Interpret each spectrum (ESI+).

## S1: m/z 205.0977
49.9006:10 91.0522:10 92.0585:13 103.0562:10 103.9855:11 115.0542:45[C9H7+ loss of C2H6N2O2] 115.9464:11 117.0575:39 118.0449:10 118.0654:100[C8H8N+ loss of C3H5NO2] 119.0707:11 127.0581:10 129.8326:11 130.0643:30[C9H8N+ loss of C2H5NO2] 131.0723:11 132.0811:50[C9H10N+ loss of C2H3NO2] 134.9651:12 140.0486:17 141.0533:10 142.0653:52[C10H8N+ loss of CH5NO2] 143.0726:78 144.0793:61 146.0590:71[C9H8NO+ loss of C2H5NO] 147.0648:18 159.0893:31 170.0623:22 174.9837:10 188.0689:19
Annotation: [M+H]+ of C11H12N2O2. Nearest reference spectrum Tryptophan, NC(Cc1c[nH]c2ccccc12)C(=O)O; the fit is partial, so an isomer is as likely. (Organoheterocyclic compounds / Indoles and derivatives). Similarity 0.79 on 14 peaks. It comes off at 1.3 min.

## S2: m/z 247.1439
99.9807:12 102.0566:10[C4H8NO2+ loss of C10H11N] 104.0483:10[C7H6N+ loss of C7H13NO2] 106.9557:9 111.9824:8 115.0544:18[C9H7+ loss of C5H12N2O2] 117.0637:14 118.0081:8 118.0340:9 118.0646:78[C8H8N+ loss of C6H11NO2] 119.0683:9 132.0480:11 143.0718:34 144.0808:62[C10H10N+ loss of C4H9NO2] 146.0597:100[C9H8NO+ loss of C5H11NO] 146.0972:12[C10H12N+ loss of C4H7NO2] 147.0623:18 160.0718:16 160.1263:8 161.0734:8 163.0727:11 170.0594:55[C11H8NO+ loss of C3H11NO] 188.0697:55[C11H10NO2+ loss of C3H9N] 189.0743:17 202.0901:12 202.9581:8 204.9543:9 208.9406:8
Annotation: Composition C14H19N2O2+; not identified further. Class: Carboxylic acids and derivatives. It comes off at 1.9 min.

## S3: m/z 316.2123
81.0697:9[C6H9+] 84.0816:7[C5H10N+] 95.0858:5[C7H11+] 102.0915:100[C5H12NO+] 103.0939:7 105.0504:2 115.0392:15[C5H7O3+] 123.1175:23[C9H15+ loss of C7H15NO5] 124.1204:4 128.1064:7[C7H14NO+ loss of C9H16O4] 184.1658:5 316.2110:21[precursor]
Annotation: C16H30NO5+; most likely C16H29NO5 as [M+H]+. No structure assigned. Class: Fatty Acyls. It comes off at 2.6 min.
Chance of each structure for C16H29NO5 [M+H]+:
- COC(=O)CCC(=O)OCCN1C(C)(C)CC(O)CC1(C)C, p=11%
- CC1(C)CC(OC(=O)CCCC(=O)O)CC(C)(C)N1CCO (in silico), p=3%
- COC(=O)CCC(=O)OC1CC(C)(C)N(CCO)C(C)(C)C1 (in silico), p=3%
- other, p=83%

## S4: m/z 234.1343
68.0611:4 83.0486:17[C5H7O+ loss of C5H13NO4] 84.0525:5 93.0338:4 98.9875:5 99.0424:11 101.0601:19[C5H9O2+ loss of C5H11NO3] 102.0607:4 111.0169:4 111.0444:51[C6H7O2+ loss of C4H13NO3] 113.0589:11[C6H9O2+ loss of C4H11NO3] 127.0748:18[C7H11O2+ loss of C3H9NO3] 128.0787:4 129.0553:10[C6H9O3+ loss of C4H11NO2] 137.0576:9 146.0421:4 149.0132:4 154.9593:4 155.0712:100[C8H11O3+ loss of C2H9NO2] 156.0774:7 173.0808:59[C8H13O4+ loss of C2H7NO] 173.1093:5 174.0826:6 176.9417:5 199.0979:7[C10H15O4+ loss of H2O + NH3] 200.1012:5 217.1077:29[C10H17O5+ loss of NH3] 218.1046:4[C9H16NO5+ loss of CH4]
Annotation: Composition C10H20NO5+; not identified further. It comes off at 3.3 min.

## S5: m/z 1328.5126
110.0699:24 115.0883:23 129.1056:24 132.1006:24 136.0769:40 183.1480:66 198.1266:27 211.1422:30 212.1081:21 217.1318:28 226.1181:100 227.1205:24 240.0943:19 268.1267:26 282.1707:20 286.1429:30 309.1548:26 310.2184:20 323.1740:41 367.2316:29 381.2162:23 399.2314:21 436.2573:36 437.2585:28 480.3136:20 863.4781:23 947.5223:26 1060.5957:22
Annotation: Unassigned. It comes off at 5.1 min.

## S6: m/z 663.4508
99.0765:8 123.0404:7 133.0862:9 135.0782:7 147.1178:8 151.0815:8 157.1096:9 165.0869:7 255.1267:7 269.1319:8 327.0776:10[C18H16O4P+] 328.0872:8 363.1742:16 383.1360:26 439.2014:68[C26H32O4P+] 439.4526:7 440.2119:10 495.0290:7 495.2665:100[C30H40O4P+ loss of C12H24] 496.2678:66 551.3266:67[C34H48O4P+ loss of C8H16] 552.3317:20 553.3373:10 558.0947:8 607.3887:34[C38H56O4P+ loss of C4H8] 607.4990:7 608.3894:28 663.4498:13[precursor]
Annotation: [M+H]+ of C42H63O4P. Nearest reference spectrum Tris(2,4-di-tert-butylphenyl)phosphate, CC(C)(C)c1ccc(OP(=O)(Oc2ccc(C(C)(C)C)cc2C(C)(C)C)Oc2ccc(C(C)(C)C)cc2C(C)(C)C)c(C(C)(C)C)c1; the fit is partial, so an isomer is as likely. Class: Organic acids and derivatives > Organic phosphoric acids and derivatives. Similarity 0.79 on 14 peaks. It comes off at 11.6 min.

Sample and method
Sample origin: Homo sapiens
Mass spectrometer: maXis
This injection: method: RPLC positive mode, maXis impact HD; material: breast milk
Study: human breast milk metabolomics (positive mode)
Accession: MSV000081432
